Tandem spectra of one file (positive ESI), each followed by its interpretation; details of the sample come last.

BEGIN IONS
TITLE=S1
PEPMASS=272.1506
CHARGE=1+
109.065 12 C7H9O+
111.045 100 C6H7O2+
121.102 11 C9H13+
123.117 6 C9H15+
139.112 11 C9H15O+
149.097 6 C10H13O+
167.107 40 C10H15O2+
173.097 5 C12H13O+ loss of CH9NO4
191.106 3
209.118 17 C12H17O3+ loss of CH5NO2
219.102 4 C13H15O3+ loss of 2 H2O + NH3
237.113 9 C13H17O4+ loss of H2O + NH3
255.123 42 C13H19O5+ loss of NH3
272.151 3 C13H22NO5+ precursor
END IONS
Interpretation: Ion C13H22NO5+, likely [M+NH4]+ of C13H18O5; structure open. RT = 4.5 min

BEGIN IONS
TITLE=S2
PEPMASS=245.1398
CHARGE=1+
55.055 69 C4H7+
57.034 26 C3H5O+
67.055 18 C5H7+
79.054 15 C6H7+
81.070 13 C6H9+
83.086 40 C6H11+
97.102 78 C7H13+
107.086 20 C8H11+
125.023 19 C6H5O3+
125.097 74 C8H13O+
171.102 13 C9H15O3+ loss of C3H6O2
189.113 71 C9H17O4+ loss of C3H4O
227.128 41 C12H19O4+ loss of H2O
245.139 100 C12H21O5+ precursor
END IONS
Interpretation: The ion is C12H21O5+. RT = 4.5 min

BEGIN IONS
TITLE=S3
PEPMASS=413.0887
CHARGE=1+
71.013 3
97.029 14 C5H5O2+
107.050 9 C7H7O+
113.024 31 C5H5O3+
125.024 30 C6H5O3+
149.024 3
153.019 43 C7H5O4+
165.019 29 C8H5O4+
183.029 7 C8H7O5+
259.024 5 C13H7O6+
271.061 18 C15H11O5+
277.035 100 C13H9O7+
395.077 12 C21H15O8+ loss of H2O
413.087 8 C21H17O9+ precursor
END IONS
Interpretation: The ion is C21H17O9+. RT = 4.5 min

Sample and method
Source: Mus musculus
Acquired on: Q Exactive
Study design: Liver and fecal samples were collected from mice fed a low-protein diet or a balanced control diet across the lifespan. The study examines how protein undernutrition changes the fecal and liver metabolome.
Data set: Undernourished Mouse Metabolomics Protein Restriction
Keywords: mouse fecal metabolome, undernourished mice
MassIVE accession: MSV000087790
